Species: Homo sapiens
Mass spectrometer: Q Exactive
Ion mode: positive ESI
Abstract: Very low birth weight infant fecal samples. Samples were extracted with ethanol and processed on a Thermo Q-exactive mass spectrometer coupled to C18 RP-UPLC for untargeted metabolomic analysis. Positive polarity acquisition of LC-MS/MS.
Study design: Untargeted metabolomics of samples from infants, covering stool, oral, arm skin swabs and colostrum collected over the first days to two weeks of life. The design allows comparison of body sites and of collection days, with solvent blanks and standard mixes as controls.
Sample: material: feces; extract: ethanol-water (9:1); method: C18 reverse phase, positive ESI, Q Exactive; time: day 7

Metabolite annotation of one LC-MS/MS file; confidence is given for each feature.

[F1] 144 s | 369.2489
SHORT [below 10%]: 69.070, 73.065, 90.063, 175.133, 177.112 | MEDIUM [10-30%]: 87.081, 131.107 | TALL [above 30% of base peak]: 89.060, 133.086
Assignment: The ion is C17H37O8+. Class: Organooxygen compounds. Estimated probability 0.99.
Fragment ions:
69.070 C5H9+
73.065 C4H9O+
87.081 C5H11O+
89.060 C4H9O2+
131.107 C7H15O2+
133.086 C6H13O3+
175.133 C9H19O3+
177.112 C8H17O4+

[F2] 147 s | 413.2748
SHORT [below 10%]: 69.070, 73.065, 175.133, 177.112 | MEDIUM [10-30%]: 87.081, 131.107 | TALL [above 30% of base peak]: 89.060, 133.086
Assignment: C19H41O9+; most likely C19H40O9 as [M+H]+. No structure assigned. Class: Organooxygen compounds. Estimated probability 0.99.
Candidates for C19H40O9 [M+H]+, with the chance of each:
CCCOCCOCCOCCOCCOCCOCCOCCOCCO, p=0.11
CC(C)OCCOCCOCCOCCOCCOCCOCCOCCO, p=0.04
none of these, p=0.85
Fragment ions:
69.070 C5H9+
73.065 C4H9O+
87.081 C5H11O+
89.060 C4H9O2+
131.107 C7H15O2+
133.086 C6H13O3+
175.133 C9H19O3+
177.112 C8H17O4+

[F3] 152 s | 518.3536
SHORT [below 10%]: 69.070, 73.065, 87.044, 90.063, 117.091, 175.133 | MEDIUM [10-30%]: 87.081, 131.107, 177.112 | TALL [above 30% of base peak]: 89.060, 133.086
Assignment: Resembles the [M+NH4]+ spectrum of undecaethylene glycol (OCCOCCOCCOCCOCCOCCOCCOCCOCCOCCOCCO, m/z 520.3328); the precursor differs by +CH2 -O. Formula C23H48O11, [M+NH4]+. The scaffold is a hypothesis.
Fragment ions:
73.065 C4H9O+
87.044 C4H7O2+
87.081 C5H11O+
89.060 C4H9O2+
131.107 C7H15O2+
133.086 C6H13O3+
175.133 C9H19O3+
177.112 C8H17O4+

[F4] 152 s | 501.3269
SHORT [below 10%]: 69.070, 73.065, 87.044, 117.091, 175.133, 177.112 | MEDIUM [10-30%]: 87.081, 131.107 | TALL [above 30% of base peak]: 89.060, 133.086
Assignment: The ion is C23H49O11+. This ion alone may not settle the call. Estimated probability 0.97.
Fragment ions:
69.070 C5H9+
73.065 C4H9O+
87.044 C4H7O2+
87.081 C5H11O+
89.060 C4H9O2+
117.091 C6H13O2+
131.107 C7H15O2+
133.086 C6H13O3+
175.133 C9H19O3+
177.112 C8H17O4+

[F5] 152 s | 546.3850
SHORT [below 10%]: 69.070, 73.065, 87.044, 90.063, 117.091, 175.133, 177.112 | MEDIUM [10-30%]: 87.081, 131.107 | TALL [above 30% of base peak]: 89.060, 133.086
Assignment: C25H56NO11+; most likely C25H52O11 as [M+NH4]+. No structure assigned. Class: Organooxygen compounds. Estimated probability 0.91.
Candidates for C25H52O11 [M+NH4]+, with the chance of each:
CC(CO)OCC(C)OCC(C)OCC(C)OCC(C)OCCOCCOCCOCCOCCO (in silico), p=0.11
CC(O)COC(C)COC(C)COC(C)COC(C)COCCOCCOCCOCCOCCO (in silico), p=0.05
none of these, p=0.84
Fragment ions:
69.070 C5H9+
73.065 C4H9O+
87.044 C4H7O2+
87.081 C5H11O+
89.060 C4H9O2+
117.091 C6H13O2+
131.107 C7H15O2+
133.086 C6H13O3+
175.133 C9H19O3+
177.112 C8H17O4+

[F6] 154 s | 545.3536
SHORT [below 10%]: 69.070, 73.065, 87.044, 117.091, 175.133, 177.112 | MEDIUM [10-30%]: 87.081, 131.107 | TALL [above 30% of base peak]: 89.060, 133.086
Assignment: The ion is C25H53O12+. Class: Organooxygen compounds. Estimated probability 0.99.
Fragment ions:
69.070 C5H9+
73.065 C4H9O+
87.044 C4H7O2+
87.081 C5H11O+
89.060 C4H9O2+
117.091 C6H13O2+
131.107 C7H15O2+
133.086 C6H13O3+
175.133 C9H19O3+
177.112 C8H17O4+

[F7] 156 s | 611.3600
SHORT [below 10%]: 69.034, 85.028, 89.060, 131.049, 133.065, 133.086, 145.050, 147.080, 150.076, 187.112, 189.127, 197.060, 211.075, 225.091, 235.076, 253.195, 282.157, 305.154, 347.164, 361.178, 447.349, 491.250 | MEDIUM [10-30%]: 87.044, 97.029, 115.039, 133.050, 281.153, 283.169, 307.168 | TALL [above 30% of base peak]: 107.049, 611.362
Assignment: C27H56NaO13+; most likely C27H56O13 as [M+Na]+. No structure assigned. Class: Organooxygen compounds. This ion alone may not settle the call. Estimated probability 0.92.
Fragment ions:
69.034 C4H5O+
85.028 C4H5O2+
87.044 C4H7O2+
89.060 C4H9O2+
97.029 C5H5O2+
107.049 C7H7O+
115.039 C5H7O3+
131.049 C9H7O+
133.050 C5H9O4+
133.065 C9H9O+
133.086 C6H13O3+
145.050 C6H9O4+
147.080 C10H11O+
187.112 C13H15O+
189.127 C13H17O+
197.060 C13H9O2+
211.075 C14H11O2+
225.091 C15H13O2+
235.076 C16H11O2+
253.195 C19H25+
305.154 C21H21O2+
611.362 precursor

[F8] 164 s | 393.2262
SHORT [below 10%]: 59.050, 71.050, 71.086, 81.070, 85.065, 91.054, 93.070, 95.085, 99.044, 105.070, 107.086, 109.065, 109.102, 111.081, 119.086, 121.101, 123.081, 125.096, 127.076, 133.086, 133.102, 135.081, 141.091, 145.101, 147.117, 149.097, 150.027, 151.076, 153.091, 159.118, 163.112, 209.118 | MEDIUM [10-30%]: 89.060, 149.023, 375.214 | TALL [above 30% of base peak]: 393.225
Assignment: Ion formula probably C22H33O6+. Estimated probability 0.81.
Fragment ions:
59.050 C3H7O+
71.050 C4H7O+
71.086 C5H11+
81.070 C6H9+
85.065 C5H9O+
91.054 C7H7+
93.070 C7H9+
95.085 C7H11+
99.044 C5H7O2+
105.070 C8H9+
107.086 C8H11+
109.065 C7H9O+
109.102 C8H13+
111.081 C7H11O+
119.086 C9H11+
121.101 C9H13+
123.081 C8H11O+
125.096 C8H13O+
127.076 C7H11O2+
133.102 C10H13+
135.081 C9H11O+
141.091 C8H13O2+
145.101 C11H13+
147.117 C11H15+
149.023 C8H5O3+
149.097 C10H13O+
151.076 C9H11O2+
153.091 C9H13O2+
159.118 C12H15+
163.112 C11H15O+
209.118 C12H17O3+
375.214 C22H31O5+ loss of H2O
393.225 precursor

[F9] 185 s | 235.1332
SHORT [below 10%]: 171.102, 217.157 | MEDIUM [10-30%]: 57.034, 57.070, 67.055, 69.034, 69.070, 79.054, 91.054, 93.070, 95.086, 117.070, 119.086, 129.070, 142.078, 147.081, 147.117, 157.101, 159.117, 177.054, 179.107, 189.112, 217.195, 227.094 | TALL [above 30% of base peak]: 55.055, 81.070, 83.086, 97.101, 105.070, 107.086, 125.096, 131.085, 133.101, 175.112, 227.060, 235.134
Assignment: The ion is C14H19O3+. Estimated probability 1.00.
Fragment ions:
55.055 C4H7+
57.034 C3H5O+
57.070 C4H9+
67.055 C5H7+
69.034 C4H5O+
69.070 C5H9+
79.054 C6H7+
81.070 C6H9+
83.086 C6H11+
91.054 C7H7+
93.070 C7H9+
95.086 C7H11+
97.101 C7H13+
105.070 C8H9+
107.086 C8H11+
117.070 C9H9+
119.086 C9H11+
125.096 C8H13O+
129.070 C10H9+
131.085 C10H11+
133.101 C10H13+
142.078 C11H10+•
147.081 C10H11O+ loss of C4H8O2
147.117 C11H15+ loss of C3H4O3
157.101 C12H13+ loss of C2H6O3
159.117 C12H15+ loss of C2H4O3
171.102 C9H15O3+ loss of C5H4
175.112 C12H15O+ loss of C2H4O2
177.054 C10H9O3+ loss of C4H10
179.107 C11H15O2+ loss of C3H4O
235.134 precursor

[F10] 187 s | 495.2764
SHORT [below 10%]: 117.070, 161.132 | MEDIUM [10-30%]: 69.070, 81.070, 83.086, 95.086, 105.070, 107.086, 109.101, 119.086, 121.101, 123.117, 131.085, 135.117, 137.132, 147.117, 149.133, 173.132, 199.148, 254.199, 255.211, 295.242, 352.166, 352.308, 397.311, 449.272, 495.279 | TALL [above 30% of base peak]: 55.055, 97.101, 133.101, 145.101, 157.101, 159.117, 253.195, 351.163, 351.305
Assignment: Level 4: C27H42O6S | [M+H]+.
Fragment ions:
55.055 C4H7+
69.070 C5H9+
81.070 C6H9+
83.086 C6H11+
95.086 C7H11+
97.101 C7H13+
105.070 C8H9+
107.086 C8H11+
109.101 C8H13+
117.070 C9H9+
119.086 C9H11+
121.101 C9H13+
123.117 C9H15+
131.085 C10H11+
133.101 C10H13+
135.117 C10H15+
137.132 C10H17+
145.101 C11H13+
147.117 C11H15+
149.133 C11H17+
157.101 C12H13+
159.117 C12H15+
161.132 C12H17+
173.132 C13H17+
199.148 C15H19+
253.195 C19H25+
255.211 C19H27+
295.242 C22H31+
351.163 C19H27O4S+
351.305 C26H39+
397.311 C27H41O2+ loss of H2O4S
449.272 C26H41O4S+ loss of CH2O2
495.279 precursor

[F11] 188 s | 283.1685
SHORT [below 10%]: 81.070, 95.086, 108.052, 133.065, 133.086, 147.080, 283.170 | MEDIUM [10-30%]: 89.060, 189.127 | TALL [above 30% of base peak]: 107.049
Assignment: The ion is C19H23O2+. Estimated probability 0.99.
Fragment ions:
81.070 C6H9+
95.086 C7H11+
107.049 C7H7O+
133.065 C9H9O+
147.080 C10H11O+
189.127 C13H17O+ loss of C6H6O
283.170 precursor

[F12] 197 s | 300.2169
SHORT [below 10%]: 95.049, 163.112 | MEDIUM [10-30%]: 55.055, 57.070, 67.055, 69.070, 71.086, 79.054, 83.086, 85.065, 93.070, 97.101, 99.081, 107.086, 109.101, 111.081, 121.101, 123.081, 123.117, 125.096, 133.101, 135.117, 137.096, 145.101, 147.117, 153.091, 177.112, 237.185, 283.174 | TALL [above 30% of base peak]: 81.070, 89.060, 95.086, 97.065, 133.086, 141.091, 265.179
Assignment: C16H30NO4+; most likely C16H26O4 as [M+NH4]+. No structure assigned. Estimated probability 0.97.
Fragment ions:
55.055 C4H7+
57.070 C4H9+
67.055 C5H7+
69.070 C5H9+
71.086 C5H11+
79.054 C6H7+
81.070 C6H9+
83.086 C6H11+
85.065 C5H9O+
93.070 C7H9+
95.049 C6H7O+
95.086 C7H11+
97.065 C6H9O+
97.101 C7H13+
99.081 C6H11O+
107.086 C8H11+
109.101 C8H13+
111.081 C7H11O+
121.101 C9H13+
123.081 C8H11O+
123.117 C9H15+
125.096 C8H13O+
133.101 C10H13+
135.117 C10H15+
137.096 C9H13O+
141.091 C8H13O2+
145.101 C11H13+
147.117 C11H15+
153.091 C9H13O2+
163.112 C11H15O+
237.185 C15H25O2+ loss of CH5NO2
265.179 C16H25O3+ loss of H2O + NH3
